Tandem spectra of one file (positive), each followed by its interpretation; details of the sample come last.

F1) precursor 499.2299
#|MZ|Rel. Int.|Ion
1|141.016|0.24|C4H6NaO4+
2|159.118|0.05|C12H15+
3|215.239|0.23|
4|215.264|0.07|
5|248.164|0.15|
6|249.168|0.16|
7|304.261|0.05|
8|321.182|1.00|C20H26NaO2+
9|381.203|0.35|C22H30NaO4+
10|439.208|0.09|C24H32NaO6+ (C2H4O2 lost)
Call: Ion formula C26H36NaO8+; adduct and structure open.

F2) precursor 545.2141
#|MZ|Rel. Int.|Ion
1|159.042|0.06|C8H8NaO2+
2|174.029|0.62|C8H7NaO3+•
3|215.009|0.34|
4|215.104|0.05|C12H16NaO2+
5|243.099|0.16|C13H16NaO3+
6|304.245|0.05|
7|351.120|0.19|C19H20NaO5+
8|365.135|0.05|C20H22NaO5+
9|366.143|0.91|C20H23NaO5+•
10|545.213|1.00|C30H34NaO8+ precursor
Call: Ion C30H34NaO8+, likely [M+Na]+ of C30H34O8; structure open.

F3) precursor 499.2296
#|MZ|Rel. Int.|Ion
1|81.070|0.05|C6H9+
2|95.086|0.05|C7H11+
3|119.086|0.08|C9H11+
4|141.016|0.27|C4H6NaO4+
5|157.101|0.10|C12H13+
6|214.836|0.19|
7|248.164|0.08|
8|321.182|1.00|C20H26NaO2+
9|381.203|0.39|C22H30NaO4+
10|439.205|0.08|
Call: Ion C26H36NaO8+, likely [M+Na]+ of C26H36O8; structure open.
Ranked candidates for C26H36O8 [M+Na]+: CC(=O)OC12CC(C)C(O)C1C=C(C)C(OC(=O)CCC(=O)O)CC1C(C=C(C)C2=O)C1(C)C: 13% | other: 87%

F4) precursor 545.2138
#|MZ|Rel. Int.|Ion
1|159.041|0.08|C8H8NaO2+
2|174.029|0.53|C8H7NaO3+•
3|214.096|0.06|
4|214.990|0.05|
5|215.017|0.08|C6H8NaO7+
6|215.104|0.06|C12H16NaO2+
7|243.099|0.10|C13H16NaO3+
8|351.121|0.10|C19H20NaO5+
9|366.143|0.83|C20H23NaO5+•
10|545.214|1.00|C30H34NaO8+ precursor
Call: Ion C30H34NaO8+, likely [M+Na]+ of C30H34O8; structure open.

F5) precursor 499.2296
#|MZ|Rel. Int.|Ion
1|95.085|0.06|C7H11+
2|141.016|0.29|C4H6NaO4+
3|157.101|0.06|C12H13+
4|173.096|0.07|C12H13O+
5|197.133|0.06|C15H17+
6|211.148|0.06|C16H19+
7|214.842|0.08|
8|321.182|1.00|C20H26NaO2+
9|381.203|0.39|C22H30NaO4+
10|439.207|0.06|
Call: Ion C26H36NaO8+, likely [M+Na]+ of C26H36O8; structure open.
Ranked candidates for C26H36O8 [M+Na]+: CC(=O)OC12CC(C)C(O)C1C=C(C)C(OC(=O)CCC(=O)O)CC1C(C=C(C)C2=O)C1(C)C: 13% | other: 87%

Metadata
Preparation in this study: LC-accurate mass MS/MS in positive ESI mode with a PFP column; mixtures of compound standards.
Method: positive ESI, PFP column
Material: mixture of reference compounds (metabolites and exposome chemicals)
Run type: standard
Study: 2022 CASMI Contest - Raw Data
